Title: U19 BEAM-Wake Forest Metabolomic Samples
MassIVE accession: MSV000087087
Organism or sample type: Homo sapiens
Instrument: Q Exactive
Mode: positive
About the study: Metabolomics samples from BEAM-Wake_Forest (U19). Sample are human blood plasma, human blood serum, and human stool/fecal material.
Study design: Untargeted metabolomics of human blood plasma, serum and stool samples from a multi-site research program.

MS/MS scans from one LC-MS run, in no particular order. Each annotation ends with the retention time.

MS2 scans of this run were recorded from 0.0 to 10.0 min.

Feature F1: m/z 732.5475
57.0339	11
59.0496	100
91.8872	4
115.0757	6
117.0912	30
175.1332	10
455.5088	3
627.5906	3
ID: [M+NH4]+ of C36H74O13: PPG (12), CC(O)COC(C)COC(C)COC(C)COC(C)COC(C)COC(C)COC(C)COC(C)COC(C)COC(C)COC(C)CO. Likely class: Organooxygen compounds. Retention time: 5.0 min.
Possible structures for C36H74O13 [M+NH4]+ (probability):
- PPG (12), CC(O)COC(C)COC(C)COC(C)COC(C)COC(C)COC(C)COC(C)COC(C)COC(C)COC(C)COC(C)CO 93%
- something else 7%
Assigned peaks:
- m/z 57.0339 C3H5O+
- m/z 59.0496 C3H7O+
- m/z 115.0757 C6H11O2+
- m/z 117.0912 C6H13O2+
- m/z 175.1332 C9H19O3+

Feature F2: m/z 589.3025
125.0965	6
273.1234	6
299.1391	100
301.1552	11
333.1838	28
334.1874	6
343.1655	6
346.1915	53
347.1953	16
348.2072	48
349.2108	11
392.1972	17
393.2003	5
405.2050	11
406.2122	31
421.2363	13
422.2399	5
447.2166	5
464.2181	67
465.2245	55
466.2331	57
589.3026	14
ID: Ion C33H41N4O6+, likely [M+H]+ of C33H40N4O6; structure open. Likely class: Tetrapyrroles and derivatives. Retention time: 3.8 min.
Assigned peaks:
- m/z 125.0965 C8H13O+
- m/z 273.1234 C15H17N2O3+
- m/z 299.1391 C17H19N2O3+
- m/z 301.1552 C17H21N2O3+
- m/z 333.1838 C21H23N3O+•
- m/z 343.1655 C19H23N2O4+
- m/z 346.1915 C22H24N3O+
- m/z 348.2072 C22H26N3O+
- m/z 392.1972 C23H26N3O3+
- m/z 405.2050 C24H27N3O3+•
- m/z 406.2122 C24H28N3O3+
- m/z 421.2363 C25H31N3O3+•
- m/z 447.2166 C28H31O5+
- m/z 464.2181 C26H30N3O5+
- m/z 466.2331 C26H32N3O5+
- m/z 589.3026 C33H41N4O6+ precursor

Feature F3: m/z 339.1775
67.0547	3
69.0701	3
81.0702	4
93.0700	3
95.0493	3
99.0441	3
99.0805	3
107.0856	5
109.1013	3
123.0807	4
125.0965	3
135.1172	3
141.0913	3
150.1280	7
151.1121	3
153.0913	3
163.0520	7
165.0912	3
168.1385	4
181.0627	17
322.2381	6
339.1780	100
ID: Ion C16H28NaO6+, likely [M+Na]+ of C16H28O6; structure open. This ion alone may not settle the call. Retention time: 4.1 min.
Assigned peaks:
- m/z 67.0547 C5H7+
- m/z 69.0701 C5H9+
- m/z 81.0702 C6H9+
- m/z 93.0700 C7H9+
- m/z 95.0493 C6H7O+
- m/z 99.0441 C5H7O2+
- m/z 99.0805 C6H11O+
- m/z 107.0856 C8H11+
- m/z 109.1013 C8H13+
- m/z 123.0807 C8H11O+
- m/z 125.0965 C8H13O+
- m/z 135.1172 C10H15+
- m/z 141.0913 C8H13O2+
- m/z 151.1121 C10H15O+
- m/z 153.0913 C9H13O2+
- m/z 165.0912 C10H13O2+
- m/z 339.1780 C16H28NaO6+ precursor

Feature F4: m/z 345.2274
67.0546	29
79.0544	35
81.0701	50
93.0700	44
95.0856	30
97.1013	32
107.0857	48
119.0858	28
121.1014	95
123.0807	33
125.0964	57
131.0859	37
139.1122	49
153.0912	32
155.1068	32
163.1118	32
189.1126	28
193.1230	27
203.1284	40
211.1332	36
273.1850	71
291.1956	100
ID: Ion formula C18H33O6+; adduct and structure open. Retention time: 3.6 min.
Assigned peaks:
- m/z 67.0546 C5H7+
- m/z 79.0544 C6H7+
- m/z 81.0701 C6H9+
- m/z 93.0700 C7H9+
- m/z 95.0856 C7H11+
- m/z 97.1013 C7H13+
- m/z 107.0857 C8H11+
- m/z 119.0858 C9H11+
- m/z 121.1014 C9H13+
- m/z 123.0807 C8H11O+
- m/z 125.0964 C8H13O+
- m/z 131.0859 C10H11+
- m/z 139.1122 C9H15O+
- m/z 153.0912 C9H13O2+
- m/z 155.1068 C9H15O2+
- m/z 163.1118 C11H15O+
- m/z 189.1126 C9H17O4+
- m/z 203.1284 C10H19O4+
- m/z 211.1332 C12H19O3+
- m/z 273.1850 C18H25O2+ (H8O4 lost)
- m/z 291.1956 C18H27O3+ (3 H2O lost)

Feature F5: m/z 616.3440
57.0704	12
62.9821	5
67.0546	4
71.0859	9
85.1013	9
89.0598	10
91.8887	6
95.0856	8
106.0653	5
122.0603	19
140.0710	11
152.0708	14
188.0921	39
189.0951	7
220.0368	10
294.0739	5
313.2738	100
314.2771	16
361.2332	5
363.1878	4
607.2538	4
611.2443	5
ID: Ion C27H55NO12P+, likely [M+H]+ of C27H54NO12P; structure open. Likely class: Glycerophospholipids. Retention time: 5.1 min.
Possible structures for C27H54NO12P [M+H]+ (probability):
- CCCCCCCCCCCCCCCC(=O)OCC(O)COP(=O)(O)OCCNCC1(O)OCC(O)C(O)C1O 23%
- CCCCCCCCCCCCCCCC(=O)OC(CO)COP(=O)(O)OCCNCC1(O)OCC(O)C(O)C1O 9%
- something else 68%
Assigned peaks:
- m/z 57.0704 C4H9+
- m/z 67.0546 C5H7+
- m/z 71.0859 C5H11+
- m/z 85.1013 C6H13+
- m/z 89.0598 C4H9O2+
- m/z 95.0856 C7H11+
- m/z 106.0653 C7H8N+
- m/z 122.0603 C7H8NO+
- m/z 140.0710 C7H10NO2+
- m/z 152.0708 C8H10NO2+
- m/z 188.0921 C8H14NO4+
- m/z 220.0368 C7H11NO5P+
- m/z 294.0739 C10H17NO7P+
- m/z 313.2738 C19H37O3+

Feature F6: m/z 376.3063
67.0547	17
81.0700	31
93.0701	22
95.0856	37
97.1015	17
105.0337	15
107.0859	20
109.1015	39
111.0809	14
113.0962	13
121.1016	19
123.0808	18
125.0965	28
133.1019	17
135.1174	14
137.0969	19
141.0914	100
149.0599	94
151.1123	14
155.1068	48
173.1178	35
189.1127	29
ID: Ion C20H42NO5+, likely [M+NH4]+ of C20H38O5; structure open. Likely class: Fatty Acyls. Retention time: 4.3 min.
Assigned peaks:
- m/z 67.0547 C5H7+
- m/z 81.0700 C6H9+
- m/z 93.0701 C7H9+
- m/z 95.0856 C7H11+
- m/z 97.1015 C7H13+
- m/z 105.0337 C7H5O+
- m/z 107.0859 C8H11+
- m/z 109.1015 C8H13+
- m/z 111.0809 C7H11O+
- m/z 113.0962 C7H13O+
- m/z 121.1016 C9H13+
- m/z 123.0808 C8H11O+
- m/z 125.0965 C8H13O+
- m/z 133.1019 C10H13+
- m/z 135.1174 C10H15+
- m/z 137.0969 C9H13O+
- m/z 141.0914 C8H13O2+
- m/z 149.0599 C9H9O2+
- m/z 151.1123 C10H15O+
- m/z 155.1068 C9H15O2+
- m/z 173.1178 C9H17O3+
- m/z 189.1127 C9H17O4+

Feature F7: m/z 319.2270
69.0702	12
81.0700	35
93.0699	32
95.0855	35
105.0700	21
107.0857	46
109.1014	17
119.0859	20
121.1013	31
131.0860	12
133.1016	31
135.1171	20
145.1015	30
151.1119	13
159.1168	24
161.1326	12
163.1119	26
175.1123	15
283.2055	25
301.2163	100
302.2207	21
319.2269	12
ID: Ion formula C20H31O3+; adduct and structure open. Retention time: 4.2 min.
Assigned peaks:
- m/z 69.0702 C5H9+
- m/z 81.0700 C6H9+
- m/z 93.0699 C7H9+
- m/z 95.0855 C7H11+
- m/z 105.0700 C8H9+
- m/z 107.0857 C8H11+
- m/z 109.1014 C8H13+
- m/z 119.0859 C9H11+
- m/z 121.1013 C9H13+
- m/z 131.0860 C10H11+
- m/z 133.1016 C10H13+
- m/z 135.1171 C10H15+
- m/z 145.1015 C11H13+
- m/z 151.1119 C10H15O+
- m/z 159.1168 C12H15+
- m/z 161.1326 C12H17+
- m/z 163.1119 C11H15O+
- m/z 175.1123 C12H15O+
- m/z 283.2055 C20H27O+ (2 H2O lost)
- m/z 301.2163 C20H29O2+ (H2O lost)
- m/z 319.2269 C20H31O3+ precursor

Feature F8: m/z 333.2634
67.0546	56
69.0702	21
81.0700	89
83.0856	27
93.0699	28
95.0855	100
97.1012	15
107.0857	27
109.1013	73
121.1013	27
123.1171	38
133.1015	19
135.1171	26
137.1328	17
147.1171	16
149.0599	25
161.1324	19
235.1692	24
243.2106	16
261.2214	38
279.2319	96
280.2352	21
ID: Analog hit: 13,14-dihydro Prostaglandin F1-alpha | CCCCCC(O)CCC1C(O)CC(O)C1CCCCCCC(=O)O | [M+H]+ | delta -26.0157 | -C2H2. So [M+H]+ of C18H36O5. Reads as C2H2 fewer. The link is tentative. Retention time: 3.8 min.
Assigned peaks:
- m/z 67.0546 C5H7+
- m/z 69.0702 C5H9+
- m/z 81.0700 C6H9+
- m/z 83.0856 C6H11+
- m/z 93.0699 C7H9+
- m/z 95.0855 C7H11+
- m/z 97.1012 C7H13+
- m/z 107.0857 C8H11+
- m/z 109.1013 C8H13+
- m/z 121.1013 C9H13+
- m/z 123.1171 C9H15+
- m/z 133.1015 C10H13+
- m/z 135.1171 C10H15+
- m/z 137.1328 C10H17+
- m/z 147.1171 C11H15+
- m/z 161.1324 C12H17+
- m/z 235.1692 C15H23O2+ (C3H14O3 lost)
- m/z 243.2106 C18H27+ (H10O5 lost)
- m/z 261.2214 C18H29O+ (H8O4 lost)
- m/z 279.2319 C18H31O2+ (3 H2O lost)

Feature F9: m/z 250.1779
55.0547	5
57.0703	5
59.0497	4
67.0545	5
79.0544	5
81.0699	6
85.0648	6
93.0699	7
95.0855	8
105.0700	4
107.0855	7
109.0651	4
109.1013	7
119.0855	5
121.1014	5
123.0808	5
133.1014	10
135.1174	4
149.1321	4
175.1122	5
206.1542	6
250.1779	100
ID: Ion formula C13H25NNaO2+; adduct and structure open. This ion alone may not settle the call. Retention time: 4.3 min.
Assigned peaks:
- m/z 55.0547 C4H7+
- m/z 57.0703 C4H9+
- m/z 59.0497 C3H7O+
- m/z 67.0545 C5H7+
- m/z 79.0544 C6H7+
- m/z 81.0699 C6H9+
- m/z 85.0648 C5H9O+
- m/z 93.0699 C7H9+
- m/z 95.0855 C7H11+
- m/z 105.0700 C8H9+
- m/z 107.0855 C8H11+
- m/z 109.0651 C7H9O+
- m/z 109.1013 C8H13+
- m/z 119.0855 C9H11+
- m/z 121.1014 C9H13+
- m/z 123.0808 C8H11O+
- m/z 133.1014 C10H13+
- m/z 135.1174 C10H15+
- m/z 149.1321 C11H17+
- m/z 250.1779 C13H25NNaO2+ precursor

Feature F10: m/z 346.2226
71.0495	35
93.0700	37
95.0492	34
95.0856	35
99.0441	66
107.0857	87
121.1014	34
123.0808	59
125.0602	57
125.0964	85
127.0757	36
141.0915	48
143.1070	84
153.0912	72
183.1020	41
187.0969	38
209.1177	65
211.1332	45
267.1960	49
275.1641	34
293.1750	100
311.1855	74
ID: Ion C17H32NO6+, likely [M+NH4]+ of C17H28O6; structure open. Retention time: 3.1 min.
Assigned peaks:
- m/z 71.0495 C4H7O+
- m/z 93.0700 C7H9+
- m/z 95.0492 C6H7O+
- m/z 95.0856 C7H11+
- m/z 99.0441 C5H7O2+
- m/z 107.0857 C8H11+
- m/z 121.1014 C9H13+
- m/z 123.0808 C8H11O+
- m/z 125.0602 C7H9O2+
- m/z 125.0964 C8H13O+
- m/z 127.0757 C7H11O2+
- m/z 141.0915 C8H13O2+
- m/z 143.1070 C8H15O2+
- m/z 153.0912 C9H13O2+
- m/z 183.1020 C10H15O3+
- m/z 187.0969 C9H15O4+
- m/z 211.1332 C12H19O3+
- m/z 267.1960 C16H27O3+ (CH5NO3 lost)
- m/z 275.1641 C17H23O3+ (H9NO3 lost)
- m/z 293.1750 C17H25O4+ (2 H2O + NH3 lost)
- m/z 311.1855 C17H27O5+ (H2O + NH3 lost)

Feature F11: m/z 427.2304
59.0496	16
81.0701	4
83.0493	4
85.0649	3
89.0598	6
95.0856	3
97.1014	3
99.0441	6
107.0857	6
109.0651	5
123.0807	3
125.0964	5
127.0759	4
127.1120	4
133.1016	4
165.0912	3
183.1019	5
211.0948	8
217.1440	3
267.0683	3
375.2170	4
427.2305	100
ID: Ion C20H36NaO8+, likely [M+Na]+ of C20H36O8; structure open. Retention time: 3.9 min.
Assigned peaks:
- m/z 59.0496 C3H7O+
- m/z 81.0701 C6H9+
- m/z 83.0493 C5H7O+
- m/z 85.0649 C5H9O+
- m/z 89.0598 C4H9O2+
- m/z 95.0856 C7H11+
- m/z 97.1014 C7H13+
- m/z 99.0441 C5H7O2+
- m/z 107.0857 C8H11+
- m/z 109.0651 C7H9O+
- m/z 123.0807 C8H11O+
- m/z 125.0964 C8H13O+
- m/z 127.0759 C7H11O2+
- m/z 127.1120 C8H15O+
- m/z 133.1016 C10H13+
- m/z 165.0912 C10H13O2+
- m/z 183.1019 C10H15O3+
- m/z 211.0948 C9H16NaO4+
- m/z 217.1440 C11H21O4+
- m/z 427.2305 C20H36NaO8+ precursor

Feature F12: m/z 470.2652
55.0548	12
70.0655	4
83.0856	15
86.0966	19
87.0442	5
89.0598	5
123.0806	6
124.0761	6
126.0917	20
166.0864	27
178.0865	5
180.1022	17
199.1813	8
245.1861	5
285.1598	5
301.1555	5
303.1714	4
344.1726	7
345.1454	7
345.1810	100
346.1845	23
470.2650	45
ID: Ion formula C26H36N3O5+; adduct and structure open. May be an in-source fragment. Retention time: 3.2 min.
Assigned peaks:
- m/z 55.0548 C4H7+
- m/z 70.0655 C4H8N+
- m/z 83.0856 C6H11+
- m/z 86.0966 C5H12N+
- m/z 87.0442 C4H7O2+
- m/z 123.0806 C8H11O+
- m/z 124.0761 C7H10NO+
- m/z 126.0917 C7H12NO+
- m/z 166.0864 C9H12NO2+
- m/z 178.0865 C10H12NO2+
- m/z 180.1022 C10H14NO2+
- m/z 199.1813 C11H23N2O+
- m/z 245.1861 C12H25N2O3+
- m/z 285.1598 C17H21N2O2+
- m/z 301.1555 C17H21N2O3+
- m/z 345.1454 C18H21N2O5+
- m/z 345.1810 C19H25N2O4+
- m/z 470.2650 C26H36N3O5+ precursor

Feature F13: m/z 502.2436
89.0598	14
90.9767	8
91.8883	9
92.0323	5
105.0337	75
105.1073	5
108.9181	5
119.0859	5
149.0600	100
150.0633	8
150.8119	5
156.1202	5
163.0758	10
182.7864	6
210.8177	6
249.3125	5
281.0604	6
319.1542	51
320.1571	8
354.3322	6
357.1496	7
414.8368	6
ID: Ion C27H36NO8+, likely [M+NH4]+ of C27H32O8; structure open. Retention time: 5.2 min.
Possible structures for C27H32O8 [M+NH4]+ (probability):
- O=C(CCCCCCCC(=O)OCCOC(=O)c1ccccc1)OCCOC(=O)c1ccccc1 (in silico) 17%
- something else 83%
Assigned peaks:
- m/z 105.0337 C7H5O+
- m/z 119.0859 C9H11+
- m/z 149.0600 C9H9O2+
- m/z 163.0758 C10H11O2+
- m/z 319.1542 C18H23O5+
- m/z 357.1496 C24H21O3+

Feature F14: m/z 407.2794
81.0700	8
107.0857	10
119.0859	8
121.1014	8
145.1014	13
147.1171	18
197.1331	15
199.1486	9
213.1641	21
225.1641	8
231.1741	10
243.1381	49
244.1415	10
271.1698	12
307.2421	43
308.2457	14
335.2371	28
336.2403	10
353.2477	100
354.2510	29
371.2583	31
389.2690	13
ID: Level 2: 3-alpha-7-beta-12-keto | C24H38O5 | [M+H]+ | CC(CCC(=O)O)C1CCC2C3C(O)CC4CC(O)CCC4(C)C3CC(=O)C12C. Compound class: Lipids and lipid-like molecules > Steroids and steroid derivatives. Retention time: 4.0 min.
Assigned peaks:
- m/z 81.0700 C6H9+
- m/z 107.0857 C8H11+
- m/z 119.0859 C9H11+
- m/z 121.1014 C9H13+
- m/z 145.1014 C11H13+
- m/z 147.1171 C11H15+
- m/z 197.1331 C15H17+
- m/z 199.1486 C15H19+
- m/z 213.1641 C16H21+
- m/z 231.1741 C16H23O+
- m/z 307.2421 C23H31+
- m/z 335.2371 C24H31O+ (H8O4 lost)
- m/z 353.2477 C24H33O2+ (3 H2O lost)
- m/z 371.2583 C24H35O3+ (2 H2O lost)
- m/z 389.2690 C24H37O4+ (H2O lost)

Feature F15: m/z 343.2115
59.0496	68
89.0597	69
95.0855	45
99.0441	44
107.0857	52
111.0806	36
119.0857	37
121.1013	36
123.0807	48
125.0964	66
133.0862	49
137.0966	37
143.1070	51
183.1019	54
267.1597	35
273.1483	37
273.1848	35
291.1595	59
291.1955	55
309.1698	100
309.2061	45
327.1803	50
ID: Ion formula C18H31O6+; adduct and structure open. Retention time: 3.5 min.
Assigned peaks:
- m/z 59.0496 C3H7O+
- m/z 89.0597 C4H9O2+
- m/z 95.0855 C7H11+
- m/z 99.0441 C5H7O2+
- m/z 107.0857 C8H11+
- m/z 111.0806 C7H11O+
- m/z 119.0857 C9H11+
- m/z 121.1013 C9H13+
- m/z 123.0807 C8H11O+
- m/z 125.0964 C8H13O+
- m/z 133.0862 C6H13O3+
- m/z 137.0966 C9H13O+
- m/z 143.1070 C8H15O2+
- m/z 183.1019 C10H15O3+
- m/z 267.1597 C15H23O4+ (C3H8O2 lost)
- m/z 273.1483 C17H21O3+ (CH10O3 lost)
- m/z 291.1595 C17H23O4+ (CH8O2 lost)
- m/z 309.1698 C17H25O5+ (CH6O lost)
- m/z 327.1803 C17H27O6+ (CH4 lost)

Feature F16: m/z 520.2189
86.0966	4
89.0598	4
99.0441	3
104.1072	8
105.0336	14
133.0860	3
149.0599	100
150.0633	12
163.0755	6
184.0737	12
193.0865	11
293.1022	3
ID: Ion C26H34NO10+, likely [M+NH4]+ of C26H30O10; structure open. Likely class: Benzene and substituted derivatives. Retention time: 5.1 min.
Possible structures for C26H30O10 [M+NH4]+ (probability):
- O=C(CCC(=O)OCCOCCOC(=O)c1ccccc1)OCCOCCOC(=O)c1ccccc1 (in silico) 23%
- something else 77%
Assigned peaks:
- m/z 89.0598 C4H9O2+
- m/z 105.0336 C7H5O+
- m/z 149.0599 C9H9O2+
- m/z 163.0755 C10H11O2+
- m/z 184.0737 C9H12O4+•
- m/z 193.0865 C11H13O3+

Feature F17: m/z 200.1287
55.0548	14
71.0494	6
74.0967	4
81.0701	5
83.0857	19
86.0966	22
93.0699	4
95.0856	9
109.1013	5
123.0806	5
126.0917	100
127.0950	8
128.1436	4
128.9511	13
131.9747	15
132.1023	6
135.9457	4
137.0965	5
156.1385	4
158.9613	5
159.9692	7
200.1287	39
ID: Ion formula C10H18NO3+; adduct and structure open. Retention time: 3.1 min.
Assigned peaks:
- m/z 55.0548 C4H7+
- m/z 71.0494 C4H7O+
- m/z 74.0967 C4H12N+
- m/z 81.0701 C6H9+
- m/z 83.0857 C6H11+
- m/z 86.0966 C5H12N+
- m/z 95.0856 C7H11+
- m/z 109.1013 C8H13+ (C2H5NO3 lost)
- m/z 123.0806 C8H11O+ (C2H7NO2 lost)
- m/z 126.0917 C7H12NO+ (C3H6O2 lost)
- m/z 128.1436 C8H18N+ (C2O3 lost)
- m/z 132.1023 C6H14NO2+ (C4H4O lost)
- m/z 137.0965 C9H13O+ (CH5NO2 lost)
- m/z 156.1385 C9H18NO+ (CO2 lost)
- m/z 200.1287 C10H18NO3+ precursor

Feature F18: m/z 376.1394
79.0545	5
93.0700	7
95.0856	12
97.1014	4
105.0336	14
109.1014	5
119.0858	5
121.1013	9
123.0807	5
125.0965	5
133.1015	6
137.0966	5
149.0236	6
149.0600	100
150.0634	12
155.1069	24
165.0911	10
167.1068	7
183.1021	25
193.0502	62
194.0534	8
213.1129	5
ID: Ion C19H22NO7+, likely [M+NH4]+ of C19H18O7; structure open. Likely class: Benzene and substituted derivatives. Retention time: 4.3 min.
Assigned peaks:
- m/z 79.0545 C6H7+
- m/z 93.0700 C7H9+
- m/z 95.0856 C7H11+
- m/z 97.1014 C7H13+
- m/z 105.0336 C7H5O+
- m/z 109.1014 C8H13+
- m/z 119.0858 C9H11+
- m/z 121.1013 C9H13+
- m/z 123.0807 C8H11O+
- m/z 125.0965 C8H13O+
- m/z 133.1015 C10H13+
- m/z 137.0966 C9H13O+
- m/z 149.0236 C8H5O3+
- m/z 149.0600 C9H9O2+
- m/z 155.1069 C9H15O2+
- m/z 165.0911 C10H13O2+
- m/z 167.1068 C10H15O2+
- m/z 183.1021 C10H15O3+
- m/z 193.0502 C10H9O4+
- m/z 213.1129 C11H17O4+

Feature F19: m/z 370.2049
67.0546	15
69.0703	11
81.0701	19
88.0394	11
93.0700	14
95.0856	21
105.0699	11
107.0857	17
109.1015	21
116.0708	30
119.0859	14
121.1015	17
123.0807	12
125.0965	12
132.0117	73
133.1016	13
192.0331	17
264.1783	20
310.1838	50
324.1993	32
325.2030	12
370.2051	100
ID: Ion C19H32NO4S+, likely [M+H]+ of C19H31NO4S; structure open. Likely class: Carboxylic acids and derivatives. Retention time: 4.3 min.
Assigned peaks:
- m/z 67.0546 C5H7+
- m/z 69.0703 C5H9+
- m/z 81.0701 C6H9+
- m/z 88.0394 C3H6NO2+
- m/z 93.0700 C7H9+
- m/z 95.0856 C7H11+
- m/z 105.0699 C8H9+
- m/z 107.0857 C8H11+
- m/z 109.1015 C8H13+
- m/z 116.0708 C5H10NO2+
- m/z 119.0859 C9H11+
- m/z 121.1015 C9H13+
- m/z 123.0807 C8H11O+
- m/z 125.0965 C8H13O+
- m/z 132.0117 C4H6NO2S+
- m/z 133.1016 C10H13+
- m/z 192.0331 C6H10NO4S+
- m/z 264.1783 C16H26NS+
- m/z 310.1838 C17H28NO2S+ (C2H4O2 lost)
- m/z 324.1993 C18H30NO2S+ (CH2O2 lost)
- m/z 370.2051 C19H32NO4S+ precursor
